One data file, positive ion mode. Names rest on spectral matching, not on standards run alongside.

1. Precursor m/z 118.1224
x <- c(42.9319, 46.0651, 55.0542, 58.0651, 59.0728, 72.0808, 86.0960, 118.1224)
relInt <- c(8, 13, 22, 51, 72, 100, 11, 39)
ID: The ion is C6H16NO+. (p = 1.00). Elutes at 559 s. Collision energy 50.
Peaks: 46.0651 C2H8N+ (C4H8O lost); 55.0542 C4H7+ (C2H9NO lost); 58.0651 C3H8N+ (C3H8O lost); 72.0808 C4H10N+ (C2H6O lost); 86.0960 C5H12N+ (CH4O lost); 118.1224 precursor
Structure candidates for C6H16NO [M]+, most likely first: 10% 2-methylcholine, CC(O)C[N+](C)(C)C; 90% other

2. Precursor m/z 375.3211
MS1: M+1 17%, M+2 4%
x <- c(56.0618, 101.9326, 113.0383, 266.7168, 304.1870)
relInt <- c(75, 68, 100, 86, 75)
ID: No annotation. Elutes at 891 s. Collision energy 50.

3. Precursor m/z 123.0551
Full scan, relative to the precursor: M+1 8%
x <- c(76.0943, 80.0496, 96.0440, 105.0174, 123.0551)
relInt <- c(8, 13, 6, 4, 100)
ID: Ion C6H7N2O+, likely [M+H]+ of C6H6N2O; structure open. (p = 0.98). Elutes at 916 s. Collision energy 50.
Peaks: 80.0496 C5H6N+ (HNCO lost); 96.0440 C5H6NO+ (HCN lost); 123.0551 precursor
Structure candidates for C6H6N2O [M+H]+, most likely first: 30% Nicotinamide, NC(=O)c1cccnc1; 24% Isonicotinamide, NC(=O)c1ccncc1; 46% other

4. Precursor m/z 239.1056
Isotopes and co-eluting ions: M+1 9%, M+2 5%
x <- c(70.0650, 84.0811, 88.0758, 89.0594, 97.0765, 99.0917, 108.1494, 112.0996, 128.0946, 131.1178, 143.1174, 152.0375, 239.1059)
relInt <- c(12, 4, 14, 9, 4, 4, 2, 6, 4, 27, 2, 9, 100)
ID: Tentative: 4-(2-Hydroxyethyl)-1-piperazineethanesulfonic acid (C8H18N2O4S, [M+H]+), C(CN1CC[NH+](CCO)CC1)S(=O)(=O)[O-], or a close isomer. Elutes at 580 s. Collision energy 50.
Peaks: 70.0650 C4H8N+; 84.0811 C5H10N+; 88.0758 C4H10NO+; 97.0765 C5H9N2+; 99.0917 C5H11N2+; 131.1178 C6H15N2O+; 143.1174 C7H15N2O+ (CH4O3S lost); 152.0375 C4H10NO3S+ (C4H9NO lost); 239.1059 precursor

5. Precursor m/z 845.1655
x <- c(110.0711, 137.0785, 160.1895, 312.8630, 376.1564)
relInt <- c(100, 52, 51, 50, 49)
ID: No annotation. Elutes at 955 s. Collision energy 50.

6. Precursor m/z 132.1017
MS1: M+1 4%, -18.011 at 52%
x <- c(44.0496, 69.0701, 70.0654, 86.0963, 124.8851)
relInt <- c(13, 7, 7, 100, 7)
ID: Ion C6H14NO2+, likely [M+H]+ of C6H13NO2; structure open. (p = 0.75). Elutes at 655 s. Collision energy 50.
Peaks: 44.0496 C2H6N+ (C4H8O2 lost); 69.0701 C5H9+ (CH5NO2 lost); 70.0654 C4H8N+ (C2H6O2 lost); 86.0963 C5H12N+ (CH2O2 lost)
Structure candidates for C6H13NO2 [M+H]+, most likely first: 26% Leucine, CC(C)CC(N)C(=O)O; 6% Isoleucine, CCC(C)C(N)C(=O)O; 68% other

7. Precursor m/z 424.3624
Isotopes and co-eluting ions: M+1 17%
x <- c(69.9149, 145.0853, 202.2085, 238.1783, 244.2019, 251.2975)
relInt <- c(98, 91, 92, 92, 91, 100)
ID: No annotation. Elutes at 910 s. Collision energy 50.

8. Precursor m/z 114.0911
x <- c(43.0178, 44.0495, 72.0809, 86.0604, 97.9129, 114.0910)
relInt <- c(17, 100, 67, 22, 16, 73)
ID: The ion is C6H12NO+. (p = 0.97). Elutes at 620 s. Collision energy 50.
Peaks: 43.0178 C2H3O+ (C4H9N lost); 44.0495 C2H6N+ (C4H6O lost); 72.0809 C4H10N+ (C2H2O lost); 86.0604 C4H8NO+ (C2H4 lost); 114.0910 precursor

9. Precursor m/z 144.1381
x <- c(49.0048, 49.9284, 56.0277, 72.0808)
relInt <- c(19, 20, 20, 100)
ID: The ion is C8H18NO+. (p = 0.99). Elutes at 666 s. Collision energy 50.
Peaks: 72.0808 C4H10N+ (C4H8O lost)

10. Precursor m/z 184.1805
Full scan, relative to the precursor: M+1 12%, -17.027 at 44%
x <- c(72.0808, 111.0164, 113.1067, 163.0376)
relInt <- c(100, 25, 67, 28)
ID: The ion is C10H22N3+. (p = 0.96). Elutes at 580 s. Collision energy 50.
Peaks: 72.0808 C4H10N+; 113.1067 C6H13N2+ (C4H9N lost)

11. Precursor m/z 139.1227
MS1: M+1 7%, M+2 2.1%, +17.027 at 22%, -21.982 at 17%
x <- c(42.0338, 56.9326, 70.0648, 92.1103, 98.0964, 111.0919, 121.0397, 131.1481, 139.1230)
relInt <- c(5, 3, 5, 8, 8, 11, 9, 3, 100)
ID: The ion is C8H15N2+. (p = 0.99). Elutes at 582 s. Collision energy 50.
Peaks: 42.0338 C2H4N+ (C6H11N lost); 70.0648 C4H8N+ (C4H7N lost); 98.0964 C6H12N+ (C2H3N lost); 111.0919 C6H11N2+ (C2H4 lost); 139.1230 precursor

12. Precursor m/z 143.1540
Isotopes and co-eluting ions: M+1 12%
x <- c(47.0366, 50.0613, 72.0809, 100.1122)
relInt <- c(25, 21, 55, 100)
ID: The ion is C8H19N2+. (p = 0.99). Elutes at 580 s. Collision energy 50.
Peaks: 72.0809 C4H10N+ (C4H9N lost); 100.1122 C6H14N+ (C2H5N lost)

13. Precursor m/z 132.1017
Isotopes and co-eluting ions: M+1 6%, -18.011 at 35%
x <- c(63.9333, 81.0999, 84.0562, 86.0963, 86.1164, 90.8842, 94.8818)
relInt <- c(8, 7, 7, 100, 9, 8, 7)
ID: Ion C6H14NO2+, likely [M+H]+ of C6H13NO2; structure open. (p = 0.92). Elutes at 922 s. Collision energy 50.
Peaks: 86.0963 C5H12N+ (CH2O2 lost)
Structure candidates for C6H13NO2 [M+H]+, most likely first: 15% Isoleucine, CCC(C)C(N)C(=O)O; 4% Leucine, CC(C)CC(N)C(=O)O; 81% other

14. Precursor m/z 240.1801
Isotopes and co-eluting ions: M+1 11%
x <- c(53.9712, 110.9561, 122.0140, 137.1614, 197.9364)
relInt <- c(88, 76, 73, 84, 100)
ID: No annotation. Elutes at 682 s. Collision energy 50.

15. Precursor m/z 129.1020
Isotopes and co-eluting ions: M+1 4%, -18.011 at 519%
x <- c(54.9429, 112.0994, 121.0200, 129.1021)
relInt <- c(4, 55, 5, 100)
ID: The ion is C6H13N2O+. (p = 0.97). Elutes at 585 s. Collision energy 50.

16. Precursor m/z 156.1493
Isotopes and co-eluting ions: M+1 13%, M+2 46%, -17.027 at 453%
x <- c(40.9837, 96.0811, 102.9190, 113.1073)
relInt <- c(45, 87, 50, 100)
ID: The ion is C8H18N3+. (p = 0.96). Elutes at 601 s. Collision energy 50.
Peaks: 96.0811 C6H10N+ (C2H8N2 lost); 113.1073 C6H13N2+ (C2H5N lost)
Structure candidates for C8H17N3 [M+H]+, most likely first: 7% 1,4,8-triazaspiro[5.5]undecane, C1CNCC2(C1)CNCCN2; 3% [4-(aziridin-1-yl)-4-methylpentan-2-ylidene]hydrazine, CC(CC(C)(C)N1CC1)=NN; 90% other

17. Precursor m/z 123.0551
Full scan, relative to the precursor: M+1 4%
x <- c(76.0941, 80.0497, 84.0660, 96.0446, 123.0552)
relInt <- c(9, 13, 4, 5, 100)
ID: Ion C6H7N2O+, likely [M+H]+ of C6H6N2O; structure open. (p = 0.97). Elutes at 1036 s. Collision energy 50.
Peaks: 80.0497 C5H6N+ (HNCO lost); 96.0446 C5H6NO+ (HCN lost); 123.0552 precursor
Structure candidates for C6H6N2O [M+H]+, most likely first: 30% Nicotinamide, NC(=O)c1cccnc1; 25% Isonicotinamide, NC(=O)c1ccncc1; 45% other

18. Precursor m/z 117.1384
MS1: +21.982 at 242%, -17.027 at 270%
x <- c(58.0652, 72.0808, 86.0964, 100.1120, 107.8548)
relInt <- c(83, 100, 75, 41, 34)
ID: Ion C6H17N2+, likely [M+H]+ of C6H16N2; structure open. Likely class: Organonitrogen compounds. (p = 0.72). Elutes at 762 s. Collision energy 50.
Peaks: 58.0652 C3H8N+ (C3H9N lost); 72.0808 C4H10N+ (C2H7N lost); 86.0964 C5H12N+ (CH5N lost); 100.1120 C6H14N+ (NH3 lost)

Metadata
Acquired on: Thermo Orbitrap Exploris 240
Run type: blank
Dataset: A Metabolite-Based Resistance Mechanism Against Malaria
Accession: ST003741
